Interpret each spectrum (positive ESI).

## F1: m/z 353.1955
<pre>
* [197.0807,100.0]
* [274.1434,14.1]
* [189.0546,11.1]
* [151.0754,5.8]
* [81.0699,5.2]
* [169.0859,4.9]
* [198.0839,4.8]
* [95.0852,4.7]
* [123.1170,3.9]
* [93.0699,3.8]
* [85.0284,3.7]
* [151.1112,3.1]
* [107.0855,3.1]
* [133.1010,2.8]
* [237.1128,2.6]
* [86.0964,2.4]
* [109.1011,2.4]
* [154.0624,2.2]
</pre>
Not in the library, but it fragments like 5'-Carboxy-alpha-chromanol (Cc1c(C)c2c(c(C)c1O)CCC(C)(CCCC(C)C(=O)O)O2) offset by +31.9898 = +O2. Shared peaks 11, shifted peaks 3. That gives C19H28O6 ([M+H]+). Suggests two more oxygens. The scaffold is a hypothesis. It comes off at 242 s.
Peaks: m/z 81.0699 C6H9+; m/z 93.0699 C7H9+; m/z 95.0852 C7H11+; m/z 107.0855 C8H11+; m/z 109.1011 C8H13+; m/z 123.1170 C9H15+; m/z 133.1010 C10H13+; m/z 151.0754 C9H11O2+; m/z 151.1112 C10H15O+; m/z 169.0859 C9H13O3+; m/z 197.0807 C10H13O4+

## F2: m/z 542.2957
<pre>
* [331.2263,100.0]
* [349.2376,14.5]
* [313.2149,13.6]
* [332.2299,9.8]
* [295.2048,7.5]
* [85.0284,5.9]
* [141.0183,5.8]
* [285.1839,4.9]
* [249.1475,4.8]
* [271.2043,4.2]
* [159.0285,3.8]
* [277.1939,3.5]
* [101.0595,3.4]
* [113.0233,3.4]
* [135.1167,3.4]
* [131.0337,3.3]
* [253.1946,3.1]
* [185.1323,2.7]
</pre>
C27H44NO10+; most likely C27H40O10 as [M+NH4]+. No structure assigned. It comes off at 243 s.
Possible structures for C27H40O10 [M+NH4]+ (probability): CC12CC(=O)C3C(CCC4CC(O)CCC43C)C1CCC2C(=O)COC1OC(C(=O)O)C(O)C(O)C1O: 0.07; CC12CC(=O)C3C(CCC4CC(OC5OC(C(=O)O)C(O)C(O)C5O)CCC43C)C1CCC2C(=O)CO: 0.06; something else: 0.87
Peaks: m/z 85.0284 C4H5O2+; m/z 141.0183 C6H5O4+; m/z 249.1475 C15H21O3+; m/z 271.2043 C19H27O+; m/z 285.1839 C19H25O2+; m/z 295.2048 C21H27O+; m/z 313.2149 C21H29O2+; m/z 331.2263 C21H31O3+; m/z 349.2376 C21H33O4+

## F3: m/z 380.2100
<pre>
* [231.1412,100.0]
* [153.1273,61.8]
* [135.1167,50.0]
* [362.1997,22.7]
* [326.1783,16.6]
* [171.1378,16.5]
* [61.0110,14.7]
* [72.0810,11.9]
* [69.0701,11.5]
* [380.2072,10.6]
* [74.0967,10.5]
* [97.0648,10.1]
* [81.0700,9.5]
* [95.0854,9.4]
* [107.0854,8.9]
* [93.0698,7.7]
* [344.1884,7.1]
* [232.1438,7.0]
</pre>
Best ion formula, uncertain: C17H34NO6S+. It comes off at 244 s.
Peaks: m/z 61.0110 C2H5S+; m/z 69.0701 C5H9+; m/z 72.0810 C4H10N+; m/z 74.0967 C4H12N+; m/z 81.0700 C6H9+; m/z 93.0698 C7H9+; m/z 95.0854 C7H11+; m/z 97.0648 C6H9O+; m/z 107.0854 C8H11+; m/z 135.1167 C10H15+; m/z 153.1273 C10H17O+; m/z 171.1378 C10H19O2+; m/z 231.1412 C12H23O2S+; m/z 326.1783 C17H28NO3S+ loss of 3 H2O; m/z 344.1884 C17H30NO4S+ loss of 2 H2O; m/z 362.1997 C17H32NO5S+ loss of H2O; m/z 380.2072 precursor

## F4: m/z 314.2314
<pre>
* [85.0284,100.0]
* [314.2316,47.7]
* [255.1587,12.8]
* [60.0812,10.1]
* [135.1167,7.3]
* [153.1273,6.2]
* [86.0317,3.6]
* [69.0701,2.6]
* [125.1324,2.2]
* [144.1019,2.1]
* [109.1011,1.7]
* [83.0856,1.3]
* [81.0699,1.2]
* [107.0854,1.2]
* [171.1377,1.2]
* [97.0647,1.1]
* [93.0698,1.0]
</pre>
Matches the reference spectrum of CAR 10:1: C17H32NO4, ion [M]+. The chain is known only by its carbons and double bonds. (acylcarnitine). It comes off at 244 s.
Peaks: m/z 60.0812 C3H10N+; m/z 85.0284 C4H5O2+; m/z 135.1167 C10H15+; m/z 153.1273 C10H17O+; m/z 255.1587 C14H23O4+ loss of C3H9N; m/z 314.2316 precursor

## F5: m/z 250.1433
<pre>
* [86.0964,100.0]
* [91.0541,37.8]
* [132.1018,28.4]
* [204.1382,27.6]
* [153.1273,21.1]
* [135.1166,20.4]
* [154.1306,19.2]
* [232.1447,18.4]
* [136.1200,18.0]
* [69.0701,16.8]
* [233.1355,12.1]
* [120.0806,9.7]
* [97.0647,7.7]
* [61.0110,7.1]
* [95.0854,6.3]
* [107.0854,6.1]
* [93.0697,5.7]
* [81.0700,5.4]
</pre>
The ion is C14H20NO3+. Likely class: Carboxylic acids and derivatives. It comes off at 244 s.
Peaks: m/z 69.0701 C5H9+; m/z 81.0700 C6H9+; m/z 86.0964 C5H12N+; m/z 91.0541 C7H7+; m/z 93.0697 C7H9+; m/z 95.0854 C7H11+; m/z 97.0647 C6H9O+; m/z 107.0854 C8H11+; m/z 120.0806 C8H10N+; m/z 132.1018 C6H14NO2+; m/z 135.1166 C10H15+; m/z 153.1273 C10H17O+ loss of C4H3NO2; m/z 204.1382 C13H18NO+ loss of CH2O2

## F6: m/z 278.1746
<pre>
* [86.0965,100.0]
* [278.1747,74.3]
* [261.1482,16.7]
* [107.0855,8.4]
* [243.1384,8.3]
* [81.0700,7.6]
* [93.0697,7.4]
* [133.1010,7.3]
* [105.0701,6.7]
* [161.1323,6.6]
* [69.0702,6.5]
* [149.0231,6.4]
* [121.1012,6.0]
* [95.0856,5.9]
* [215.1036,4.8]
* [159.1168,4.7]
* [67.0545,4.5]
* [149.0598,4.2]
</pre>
The ion is C16H24NO3+. It comes off at 244 s.
Peaks: m/z 67.0545 C5H7+; m/z 69.0702 C5H9+; m/z 81.0700 C6H9+; m/z 86.0965 C5H12N+; m/z 93.0697 C7H9+; m/z 95.0856 C7H11+; m/z 105.0701 C8H9+; m/z 107.0855 C8H11+; m/z 121.1012 C9H13+; m/z 133.1010 C10H13+; m/z 149.0231 C8H5O3+; m/z 149.0598 C9H9O2+; m/z 159.1168 C12H15+; m/z 161.1323 C12H17+; m/z 243.1384 C16H19O2+ loss of H2O + NH3; m/z 261.1482 C16H21O3+ loss of NH3; m/z 278.1747 precursor

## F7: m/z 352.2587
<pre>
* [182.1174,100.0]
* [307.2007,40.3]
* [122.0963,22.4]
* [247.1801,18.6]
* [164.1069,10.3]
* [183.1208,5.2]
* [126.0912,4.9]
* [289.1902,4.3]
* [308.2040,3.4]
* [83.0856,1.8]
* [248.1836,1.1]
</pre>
Best ion formula, uncertain: C19H34N3O3+. It comes off at 245 s.
Peaks: m/z 122.0963 C8H12N+; m/z 126.0912 C7H12NO+; m/z 164.1069 C10H14NO+; m/z 182.1174 C10H16NO2+; m/z 247.1801 C15H23N2O+; m/z 289.1902 C17H25N2O2+ loss of C2H9NO; m/z 307.2007 C17H27N2O3+ loss of C2H7N

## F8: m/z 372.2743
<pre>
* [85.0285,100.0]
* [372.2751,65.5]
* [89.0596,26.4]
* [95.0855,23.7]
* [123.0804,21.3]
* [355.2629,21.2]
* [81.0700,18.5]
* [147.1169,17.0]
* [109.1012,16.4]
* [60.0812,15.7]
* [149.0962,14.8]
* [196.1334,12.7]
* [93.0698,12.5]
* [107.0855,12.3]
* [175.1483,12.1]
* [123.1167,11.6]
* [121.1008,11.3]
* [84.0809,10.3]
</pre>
[M+H]+ of CAR 13:1;O, C20H37NO5 (rule-based lipid annotation). It comes off at 248 s.
Peaks: m/z 60.0812 C3H10N+; m/z 81.0700 C6H9+; m/z 84.0809 C5H10N+; m/z 85.0285 C4H5O2+; m/z 93.0698 C7H9+; m/z 95.0855 C7H11+; m/z 107.0855 C8H11+; m/z 109.1012 C8H13+; m/z 121.1008 C9H13+; m/z 123.0804 C8H11O+; m/z 123.1167 C9H15+; m/z 147.1169 C11H15+; m/z 149.0962 C10H13O+; m/z 175.1483 C13H19+; m/z 196.1334 C11H18NO2+; m/z 372.2751 precursor

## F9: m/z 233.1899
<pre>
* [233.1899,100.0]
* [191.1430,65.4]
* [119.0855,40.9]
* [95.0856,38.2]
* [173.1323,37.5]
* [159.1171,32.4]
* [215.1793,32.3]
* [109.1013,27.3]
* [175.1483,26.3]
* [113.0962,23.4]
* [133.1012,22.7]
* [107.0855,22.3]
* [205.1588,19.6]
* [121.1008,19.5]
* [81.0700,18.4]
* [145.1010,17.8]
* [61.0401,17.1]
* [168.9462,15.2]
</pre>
The ion is C16H25O+. It comes off at 250 s.
Peaks: m/z 81.0700 C6H9+; m/z 95.0856 C7H11+; m/z 107.0855 C8H11+; m/z 109.1013 C8H13+; m/z 113.0962 C7H13O+; m/z 119.0855 C9H11+; m/z 121.1008 C9H13+; m/z 133.1012 C10H13+; m/z 145.1010 C11H13+ loss of C5H12O; m/z 159.1171 C12H15+ loss of C4H10O; m/z 173.1323 C13H17+ loss of C3H8O; m/z 175.1483 C13H19+ loss of C3H6O; m/z 191.1430 C13H19O+ loss of C3H6; m/z 205.1588 C14H21O+ loss of C2H4; m/z 215.1793 C16H23+ loss of H2O; m/z 233.1899 precursor

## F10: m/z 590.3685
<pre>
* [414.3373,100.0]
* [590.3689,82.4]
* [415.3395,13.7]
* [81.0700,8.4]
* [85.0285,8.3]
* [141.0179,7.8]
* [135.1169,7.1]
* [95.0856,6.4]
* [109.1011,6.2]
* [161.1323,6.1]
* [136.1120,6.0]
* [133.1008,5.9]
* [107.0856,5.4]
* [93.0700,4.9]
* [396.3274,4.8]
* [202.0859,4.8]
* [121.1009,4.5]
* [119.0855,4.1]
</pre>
C33H52NO8+; most likely C33H51NO8 as [M+H]+. No structure assigned. Likely class: Steroids and steroid derivatives. It comes off at 250 s.
Peaks: m/z 81.0700 C6H9+; m/z 85.0285 C4H5O2+; m/z 93.0700 C7H9+; m/z 95.0856 C7H11+; m/z 107.0856 C8H11+; m/z 109.1011 C8H13+; m/z 119.0855 C9H11+; m/z 121.1009 C9H13+; m/z 133.1008 C10H13+; m/z 135.1169 C10H15+; m/z 136.1120 C9H14N+; m/z 141.0179 C6H5O4+; m/z 161.1323 C12H17+; m/z 202.0859 C12H12NO2+; m/z 396.3274 C27H42NO+; m/z 414.3373 C27H44NO2+; m/z 590.3689 precursor

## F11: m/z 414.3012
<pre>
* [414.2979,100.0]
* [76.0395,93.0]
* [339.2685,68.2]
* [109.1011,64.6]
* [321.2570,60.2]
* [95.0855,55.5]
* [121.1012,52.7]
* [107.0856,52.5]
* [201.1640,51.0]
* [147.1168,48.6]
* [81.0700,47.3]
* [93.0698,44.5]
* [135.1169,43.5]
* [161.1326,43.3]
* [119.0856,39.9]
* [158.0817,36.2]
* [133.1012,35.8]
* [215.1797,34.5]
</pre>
Level 2: Glycoursodeoxycholic acid | C26H43NO5 | [M+H-2H2O]+ | N(CC(=O)O)C(=O)CCC(C)C1CCC2C3C(O)CC4CC(O)CCC4(C)C3CCC12C Alternative with the same formula: glycodeoxycholic acid (CC(CCC(=O)NCC(=O)O)C1CCC2C3CCC4CC(O)CCC4(C)C3CC(O)C12C). Belongs to Lipids and lipid-like molecules / Steroids and steroid derivatives. It comes off at 251 s.
Peaks: m/z 76.0395 C2H6NO2+; m/z 81.0700 C6H9+; m/z 93.0698 C7H9+; m/z 95.0855 C7H11+; m/z 107.0856 C8H11+; m/z 109.1011 C8H13+; m/z 119.0856 C9H11+; m/z 121.1012 C9H13+; m/z 133.1012 C10H13+; m/z 135.1169 C10H15+; m/z 147.1168 C11H15+; m/z 158.0817 C7H12NO3+; m/z 161.1326 C12H17+; m/z 201.1640 C15H21+; m/z 215.1797 C16H23+; m/z 321.2570 C24H33+ loss of C2H7NO3; m/z 339.2685 C24H35O+ loss of C2H5NO2; m/z 414.2979 precursor

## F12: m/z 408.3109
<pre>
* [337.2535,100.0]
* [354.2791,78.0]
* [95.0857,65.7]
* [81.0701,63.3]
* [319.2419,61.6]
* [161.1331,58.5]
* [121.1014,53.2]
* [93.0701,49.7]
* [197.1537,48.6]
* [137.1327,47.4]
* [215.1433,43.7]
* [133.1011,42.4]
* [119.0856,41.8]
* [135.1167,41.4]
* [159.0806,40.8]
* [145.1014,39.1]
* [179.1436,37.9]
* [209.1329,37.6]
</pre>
The ion is C24H42NO4+. Likely class: Steroids and steroid derivatives. It comes off at 251 s.
Peaks: m/z 81.0701 C6H9+; m/z 93.0701 C7H9+; m/z 95.0857 C7H11+; m/z 119.0856 C9H11+; m/z 121.1014 C9H13+; m/z 133.1011 C10H13+; m/z 135.1167 C10H15+; m/z 137.1327 C10H17+; m/z 145.1014 C11H13+; m/z 159.0806 C11H11O+; m/z 161.1331 C12H17+; m/z 179.1436 C12H19O+; m/z 197.1537 C12H21O2+; m/z 209.1329 C16H17+; m/z 215.1433 C15H19O+; m/z 319.2419 C24H31+ loss of H11NO4; m/z 337.2535 C24H33O+ loss of H9NO3; m/z 354.2791 C24H36NO+ loss of 3 H2O

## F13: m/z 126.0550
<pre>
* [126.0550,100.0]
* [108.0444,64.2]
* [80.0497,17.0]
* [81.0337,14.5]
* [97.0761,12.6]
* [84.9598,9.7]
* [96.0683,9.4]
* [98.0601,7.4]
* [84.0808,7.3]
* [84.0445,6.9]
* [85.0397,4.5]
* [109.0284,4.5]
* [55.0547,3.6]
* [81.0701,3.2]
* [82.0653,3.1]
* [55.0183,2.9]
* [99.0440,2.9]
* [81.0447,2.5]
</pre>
C6H8NO2+; most likely C6H7NO2 as [M+H]+. No structure assigned. It comes off at 252 s.
Peaks: m/z 55.0183 C3H3O+ loss of C3H5NO; m/z 55.0547 C4H7+ loss of C2HNO2; m/z 80.0497 C5H6N+ loss of CH2O2; m/z 81.0337 C5H5O+ loss of CH3NO; m/z 82.0653 C5H8N+ loss of CO2; m/z 84.0445 C4H6NO+ loss of C2H2O; m/z 98.0601 C5H8NO+ loss of CO; m/z 99.0440 C5H7O2+ loss of HCN; m/z 108.0444 C6H6NO+ loss of H2O; m/z 109.0284 C6H5O2+ loss of NH3; m/z 126.0550 precursor

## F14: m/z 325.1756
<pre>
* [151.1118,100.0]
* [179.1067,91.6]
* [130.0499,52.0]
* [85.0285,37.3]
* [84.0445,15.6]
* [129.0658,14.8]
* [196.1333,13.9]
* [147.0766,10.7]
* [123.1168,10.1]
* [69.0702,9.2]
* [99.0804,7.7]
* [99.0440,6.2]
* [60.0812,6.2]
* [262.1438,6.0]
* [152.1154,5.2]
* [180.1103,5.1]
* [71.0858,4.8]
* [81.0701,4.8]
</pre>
C16H25N2O5+; most likely C16H24N2O5 as [M+H]+. No structure assigned. Likely class: Carboxylic acids and derivatives. It comes off at 253 s.
Peaks: m/z 60.0812 C3H10N+; m/z 69.0702 C5H9+; m/z 71.0858 C5H11+; m/z 81.0701 C6H9+; m/z 84.0445 C4H6NO+; m/z 85.0285 C4H5O2+; m/z 99.0440 C5H7O2+; m/z 99.0804 C6H11O+; m/z 123.1168 C9H15+; m/z 129.0658 C5H9N2O2+; m/z 130.0499 C5H8NO3+; m/z 147.0766 C5H11N2O3+; m/z 151.1118 C10H15O+; m/z 179.1067 C11H15O2+; m/z 196.1333 C11H18NO2+; m/z 262.1438 C15H20NO3+ loss of CH5NO2

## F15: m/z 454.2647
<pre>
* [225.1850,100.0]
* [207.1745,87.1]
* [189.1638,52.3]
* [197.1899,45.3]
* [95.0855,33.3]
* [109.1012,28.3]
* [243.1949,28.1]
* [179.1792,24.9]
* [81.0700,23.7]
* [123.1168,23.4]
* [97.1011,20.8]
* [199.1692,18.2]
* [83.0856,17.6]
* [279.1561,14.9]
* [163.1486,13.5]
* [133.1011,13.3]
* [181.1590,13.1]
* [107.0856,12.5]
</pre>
C20H40NO10+; most likely C20H36O10 as [M+NH4]+. No structure assigned. Likely class: Fatty Acyls. It comes off at 254 s.
Peaks: m/z 81.0700 C6H9+; m/z 83.0856 C6H11+; m/z 95.0855 C7H11+; m/z 97.1011 C7H13+; m/z 107.0856 C8H11+; m/z 109.1012 C8H13+; m/z 123.1168 C9H15+; m/z 133.1011 C10H13+; m/z 163.1486 C12H19+; m/z 179.1792 C13H23+; m/z 181.1590 C12H21O+; m/z 189.1638 C14H21+; m/z 197.1899 C13H25O+; m/z 199.1692 C12H23O2+; m/z 207.1745 C14H23O+; m/z 225.1850 C14H25O2+; m/z 243.1949 C14H27O3+

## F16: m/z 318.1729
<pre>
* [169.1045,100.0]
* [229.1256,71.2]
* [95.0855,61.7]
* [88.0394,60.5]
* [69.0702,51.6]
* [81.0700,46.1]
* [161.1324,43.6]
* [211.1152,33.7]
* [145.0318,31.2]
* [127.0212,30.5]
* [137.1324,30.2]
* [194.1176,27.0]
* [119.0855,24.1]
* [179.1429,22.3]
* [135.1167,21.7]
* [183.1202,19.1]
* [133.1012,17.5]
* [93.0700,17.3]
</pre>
C15H28NO4S+; most likely C15H27NO4S as [M+H]+. No structure assigned. Likely class: Carboxylic acids and derivatives. It comes off at 255 s.
Possible structures for C15H27NO4S [M+H]+ (probability): CCCCCCC=CCC(CC(=O)O)SCC(N)C(=O)O (in silico): 0.05; CCCCCCCC1CC(SCC(N)C(=O)O)CC(=O)O1 (in silico): 0.05; something else: 0.90
Peaks: m/z 69.0702 C5H9+; m/z 81.0700 C6H9+; m/z 88.0394 C3H6NO2+; m/z 93.0700 C7H9+; m/z 95.0855 C7H11+; m/z 119.0855 C9H11+; m/z 127.0212 C6H7OS+; m/z 133.1012 C10H13+; m/z 135.1167 C10H15+; m/z 137.1324 C10H17+; m/z 145.0318 C6H9O2S+; m/z 161.1324 C12H17+; m/z 169.1045 C10H17S+; m/z 179.1429 C12H19O+; m/z 183.1202 C11H19S+; m/z 194.1176 C11H16NO2+; m/z 211.1152 C12H19OS+; m/z 229.1256 C12H21O2S+ loss of C3H7NO2

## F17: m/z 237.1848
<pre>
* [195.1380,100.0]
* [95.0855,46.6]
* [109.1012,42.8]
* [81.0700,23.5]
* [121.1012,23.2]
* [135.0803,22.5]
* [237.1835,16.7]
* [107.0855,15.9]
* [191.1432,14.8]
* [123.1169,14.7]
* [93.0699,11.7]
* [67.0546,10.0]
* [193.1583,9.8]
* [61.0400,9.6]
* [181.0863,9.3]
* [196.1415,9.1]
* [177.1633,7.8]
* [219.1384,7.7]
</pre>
C15H25O2+; most likely C15H24O2 as [M+H]+. No structure assigned. It comes off at 256 s.
Peaks: m/z 67.0546 C5H7+; m/z 81.0700 C6H9+; m/z 93.0699 C7H9+; m/z 95.0855 C7H11+; m/z 107.0855 C8H11+; m/z 109.1012 C8H13+; m/z 121.1012 C9H13+; m/z 123.1169 C9H15+; m/z 135.0803 C9H11O+; m/z 177.1633 C13H21+ loss of C2H4O2; m/z 191.1432 C13H19O+ loss of C2H6O; m/z 193.1583 C13H21O+ loss of C2H4O; m/z 195.1380 C12H19O2+ loss of C3H6; m/z 237.1835 precursor

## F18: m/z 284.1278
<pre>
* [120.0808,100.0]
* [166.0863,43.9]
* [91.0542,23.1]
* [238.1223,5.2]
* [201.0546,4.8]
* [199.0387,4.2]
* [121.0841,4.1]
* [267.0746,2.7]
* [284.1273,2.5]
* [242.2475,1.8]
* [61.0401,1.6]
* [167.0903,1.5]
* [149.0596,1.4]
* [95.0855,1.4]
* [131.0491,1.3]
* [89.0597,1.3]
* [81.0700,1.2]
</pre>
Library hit: O=C(Cc1ccccc1)NC(Cc1ccccc1)C(=O)O; C17H17NO3; [M+H]+. Belongs to Organic acids and derivatives > Carboxylic acids and derivatives. It comes off at 258 s.
Peaks: m/z 91.0542 C7H7+ benzyl/tropylium; m/z 120.0808 C8H10N+ phenylalanine immonium; m/z 131.0491 C9H7O+; m/z 149.0596 C9H9O2+ (piece *C(Cc1ccccc1)C(=O)O); m/z 166.0863 C9H12NO2+ (piece *NC(Cc1ccccc1)C(=O)O); m/z 238.1223 C16H16NO+ loss of CH2O2; m/z 284.1273 precursor

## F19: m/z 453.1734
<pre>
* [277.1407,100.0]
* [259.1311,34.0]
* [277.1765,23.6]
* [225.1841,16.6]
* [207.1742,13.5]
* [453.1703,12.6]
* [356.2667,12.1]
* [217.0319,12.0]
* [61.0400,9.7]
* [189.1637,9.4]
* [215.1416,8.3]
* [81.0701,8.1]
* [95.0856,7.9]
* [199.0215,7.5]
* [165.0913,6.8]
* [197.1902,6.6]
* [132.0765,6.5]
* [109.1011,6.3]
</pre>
C20H30NaO10+; most likely C20H30O10 as [M+Na]+. No structure assigned. It comes off at 258 s.
Peaks: m/z 81.0701 C6H9+; m/z 95.0856 C7H11+; m/z 109.1011 C8H13+; m/z 165.0913 C10H13O2+; m/z 189.1637 C14H21+; m/z 197.1902 C13H25O+; m/z 199.0215 C6H8NaO6+; m/z 207.1742 C14H23O+; m/z 217.0319 C6H10NaO7+; m/z 225.1841 C14H25O2+; m/z 259.1311 C14H20NaO3+; m/z 277.1407 C14H22NaO4+; m/z 277.1765 C15H26NaO3+; m/z 453.1703 precursor

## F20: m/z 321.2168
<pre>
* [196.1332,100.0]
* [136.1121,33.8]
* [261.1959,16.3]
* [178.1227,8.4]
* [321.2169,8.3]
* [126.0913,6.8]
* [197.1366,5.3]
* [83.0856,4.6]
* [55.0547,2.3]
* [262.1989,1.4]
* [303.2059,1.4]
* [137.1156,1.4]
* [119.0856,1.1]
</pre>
Best ion formula, uncertain: C18H29N2O3+. It comes off at 259 s.
Peaks: m/z 83.0856 C6H11+; m/z 126.0913 C7H12NO+; m/z 136.1121 C9H14N+; m/z 178.1227 C11H16NO+; m/z 196.1332 C11H18NO2+; m/z 261.1959 C16H25N2O+ loss of C2H4O2; m/z 321.2169 precursor

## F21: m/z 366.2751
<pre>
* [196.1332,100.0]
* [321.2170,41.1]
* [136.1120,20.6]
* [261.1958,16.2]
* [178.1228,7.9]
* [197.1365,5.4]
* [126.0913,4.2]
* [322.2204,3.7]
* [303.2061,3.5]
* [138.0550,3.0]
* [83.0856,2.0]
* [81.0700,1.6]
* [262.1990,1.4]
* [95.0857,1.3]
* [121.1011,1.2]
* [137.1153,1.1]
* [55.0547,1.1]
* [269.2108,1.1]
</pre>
C20H36N3O3+; most likely C20H35N3O3 as [M+H]+. No structure assigned. It comes off at 259 s.
Peaks: m/z 126.0913 C7H12NO+; m/z 136.1120 C9H14N+; m/z 178.1228 C11H16NO+; m/z 196.1332 C11H18NO2+; m/z 261.1958 C16H25N2O+; m/z 321.2170 C18H29N2O3+ loss of C2H7N

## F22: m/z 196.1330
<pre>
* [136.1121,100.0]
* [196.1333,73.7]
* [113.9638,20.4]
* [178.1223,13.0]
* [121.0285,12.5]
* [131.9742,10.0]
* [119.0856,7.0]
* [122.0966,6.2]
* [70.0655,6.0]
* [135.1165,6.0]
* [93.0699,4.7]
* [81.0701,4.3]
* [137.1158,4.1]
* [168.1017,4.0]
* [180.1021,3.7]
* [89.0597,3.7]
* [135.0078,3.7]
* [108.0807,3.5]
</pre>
The ion is C11H18NO2+. It comes off at 259 s.
Peaks: m/z 70.0655 C4H8N+; m/z 81.0701 C6H9+; m/z 93.0699 C7H9+; m/z 119.0856 C9H11+ loss of C2H7NO2; m/z 122.0966 C8H12N+ loss of C3H6O2; m/z 135.1165 C10H15+ loss of CH3NO2; m/z 136.1121 C9H14N+ loss of C2H4O2; m/z 178.1223 C11H16NO+ loss of H2O; m/z 196.1333 precursor

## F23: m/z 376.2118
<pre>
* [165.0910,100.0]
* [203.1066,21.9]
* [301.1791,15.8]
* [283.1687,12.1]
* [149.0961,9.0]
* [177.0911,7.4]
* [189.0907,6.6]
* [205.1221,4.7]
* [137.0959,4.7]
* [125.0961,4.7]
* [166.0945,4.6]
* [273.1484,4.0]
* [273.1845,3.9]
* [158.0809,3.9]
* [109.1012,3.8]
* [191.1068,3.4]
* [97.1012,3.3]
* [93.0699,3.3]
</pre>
The ion is C21H30NO5+. It comes off at 259 s.
Peaks: m/z 125.0961 C8H13O+; m/z 137.0959 C9H13O+; m/z 149.0961 C10H13O+; m/z 165.0910 C10H13O2+; m/z 177.0911 C11H13O2+; m/z 189.0907 C12H13O2+; m/z 203.1066 C13H15O2+; m/z 205.1221 C13H17O2+; m/z 283.1687 C19H23O2+ loss of C2H7NO3; m/z 301.1791 C19H25O3+ loss of C2H5NO2

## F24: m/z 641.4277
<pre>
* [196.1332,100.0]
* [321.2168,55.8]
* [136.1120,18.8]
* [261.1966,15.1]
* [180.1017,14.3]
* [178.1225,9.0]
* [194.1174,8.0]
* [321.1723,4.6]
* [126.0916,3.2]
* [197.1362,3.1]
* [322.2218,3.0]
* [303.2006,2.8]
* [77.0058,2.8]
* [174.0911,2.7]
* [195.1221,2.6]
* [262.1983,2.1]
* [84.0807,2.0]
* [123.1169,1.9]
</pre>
Not annotated. It comes off at 260 s.

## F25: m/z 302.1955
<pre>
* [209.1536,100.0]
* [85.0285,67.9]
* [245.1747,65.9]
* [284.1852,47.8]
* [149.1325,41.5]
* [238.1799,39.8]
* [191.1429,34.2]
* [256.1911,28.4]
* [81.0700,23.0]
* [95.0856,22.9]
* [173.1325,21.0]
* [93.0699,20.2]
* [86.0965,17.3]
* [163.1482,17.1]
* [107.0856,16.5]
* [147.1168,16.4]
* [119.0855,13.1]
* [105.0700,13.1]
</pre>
C15H28NO5+; most likely C15H27NO5 as [M+H]+. No structure assigned. It comes off at 261 s.
Possible structures for C15H27NO5 [M+H]+ (probability): O=C(O)CCCCCCCCCCCC(=O)NCC(=O)O (in silico): 0.22; something else: 0.78
Peaks: m/z 81.0700 C6H9+; m/z 85.0285 C4H5O2+; m/z 86.0965 C5H12N+; m/z 93.0699 C7H9+; m/z 95.0856 C7H11+; m/z 105.0700 C8H9+; m/z 107.0856 C8H11+; m/z 119.0855 C9H11+; m/z 147.1168 C11H15+; m/z 149.1325 C11H17+; m/z 163.1482 C12H19+; m/z 173.1325 C13H17+; m/z 191.1429 C13H19O+; m/z 209.1536 C13H21O2+ loss of C2H7NO3; m/z 238.1799 C14H24NO2+ loss of CH2O2 + H2O; m/z 245.1747 C13H25O4+ loss of C2H3NO; m/z 256.1911 C14H26NO3+ loss of CH2O2; m/z 284.1852 C15H26NO4+ loss of H2O

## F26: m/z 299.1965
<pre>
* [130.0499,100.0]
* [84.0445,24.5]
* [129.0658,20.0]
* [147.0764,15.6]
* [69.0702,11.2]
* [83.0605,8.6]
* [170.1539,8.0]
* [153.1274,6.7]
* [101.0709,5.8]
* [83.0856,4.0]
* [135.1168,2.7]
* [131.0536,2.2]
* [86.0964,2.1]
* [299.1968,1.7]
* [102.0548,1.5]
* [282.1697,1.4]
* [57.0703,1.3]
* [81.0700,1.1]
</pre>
The ion is C15H27N2O4+. Likely class: Carboxylic acids and derivatives. It comes off at 262 s.
Peaks: m/z 69.0702 C5H9+; m/z 83.0605 C4H7N2+; m/z 83.0856 C6H11+; m/z 84.0445 C4H6NO+; m/z 101.0709 C4H9N2O+; m/z 129.0658 C5H9N2O2+; m/z 130.0499 C5H8NO3+; m/z 147.0764 C5H11N2O3+; m/z 153.1274 C10H17O+; m/z 170.1539 C10H20NO+; m/z 299.1968 precursor

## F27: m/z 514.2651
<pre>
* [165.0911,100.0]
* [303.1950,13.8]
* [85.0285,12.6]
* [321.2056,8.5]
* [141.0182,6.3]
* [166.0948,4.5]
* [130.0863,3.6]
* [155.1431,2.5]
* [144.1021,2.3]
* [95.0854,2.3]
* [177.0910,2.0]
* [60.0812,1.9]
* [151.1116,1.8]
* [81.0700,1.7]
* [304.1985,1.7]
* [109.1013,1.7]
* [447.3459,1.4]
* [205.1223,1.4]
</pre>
C25H40NO10+; most likely C25H36O10 as [M+NH4]+. No structure assigned. Likely class: Organooxygen compounds. It comes off at 264 s.
Possible structures for C25H36O10 [M+NH4]+ (probability): alpha-CMBHC glucuronide, Cc1c(C)c2c(c(C)c1OC1OC(C(=O)O)C(O)C(O)C1O)CCC(C)(CCCC(C)C(=O)O)O2: 0.32; Cc1c(C)c2c(c(C)c1O)CCC(C)(CCCC(C)C(=O)OC1OC(C(=O)O)C(O)C(O)C1O)O2 (in silico): 0.04; something else: 0.64
Peaks: m/z 85.0285 C4H5O2+; m/z 141.0182 C6H5O4+; m/z 165.0911 C10H13O2+; m/z 303.1950 C19H27O3+; m/z 321.2056 C19H29O4+

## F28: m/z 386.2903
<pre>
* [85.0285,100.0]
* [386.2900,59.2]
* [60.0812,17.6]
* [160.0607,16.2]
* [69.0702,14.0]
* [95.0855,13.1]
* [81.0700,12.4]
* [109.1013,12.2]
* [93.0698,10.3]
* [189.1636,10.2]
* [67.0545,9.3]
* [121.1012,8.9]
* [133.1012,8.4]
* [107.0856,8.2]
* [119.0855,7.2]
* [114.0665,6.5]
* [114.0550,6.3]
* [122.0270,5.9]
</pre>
acylcarnitine; CAR 14:1;O; C21H39NO5; [M+H]+. The places of the oxygens and of any double bond are not determined. It comes off at 265 s.
Peaks: m/z 60.0812 C3H10N+; m/z 67.0545 C5H7+; m/z 69.0702 C5H9+; m/z 81.0700 C6H9+; m/z 85.0285 C4H5O2+; m/z 93.0698 C7H9+; m/z 95.0855 C7H11+; m/z 107.0856 C8H11+; m/z 109.1013 C8H13+; m/z 114.0550 C5H8NO2+; m/z 119.0855 C9H11+; m/z 121.1012 C9H13+; m/z 133.1012 C10H13+; m/z 160.0607 C6H10NO4+; m/z 189.1636 C14H21+; m/z 386.2900 precursor

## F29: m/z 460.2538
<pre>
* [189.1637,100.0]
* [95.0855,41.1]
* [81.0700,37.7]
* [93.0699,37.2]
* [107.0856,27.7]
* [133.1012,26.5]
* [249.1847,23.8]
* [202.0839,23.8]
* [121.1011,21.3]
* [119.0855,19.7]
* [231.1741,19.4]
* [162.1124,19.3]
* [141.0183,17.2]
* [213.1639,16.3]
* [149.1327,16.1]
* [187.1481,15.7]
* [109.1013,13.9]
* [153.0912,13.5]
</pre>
C22H38NO9+; most likely C22H34O9 as [M+NH4]+. No structure assigned. It comes off at 266 s.
Peaks: m/z 81.0700 C6H9+; m/z 93.0699 C7H9+; m/z 95.0855 C7H11+; m/z 107.0856 C8H11+; m/z 109.1013 C8H13+; m/z 119.0855 C9H11+; m/z 121.1011 C9H13+; m/z 133.1012 C10H13+; m/z 141.0183 C6H5O4+; m/z 149.1327 C11H17+; m/z 153.0912 C9H13O2+; m/z 162.1124 C7H16NO3+; m/z 187.1481 C14H19+; m/z 189.1637 C14H21+; m/z 213.1639 C16H21+; m/z 231.1741 C16H23O+; m/z 249.1847 C16H25O2+

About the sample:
Sample origin: Homo sapiens
Acquired on: Q Exactive
Study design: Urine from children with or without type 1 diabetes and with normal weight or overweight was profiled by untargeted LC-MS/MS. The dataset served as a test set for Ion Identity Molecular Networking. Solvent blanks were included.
Clinical group: no diabetes, overweight
Method: C18 RP-UHPLC, positive mode, Q Exactive
Material: urine
Dataset: IIN - Seed Urine Data
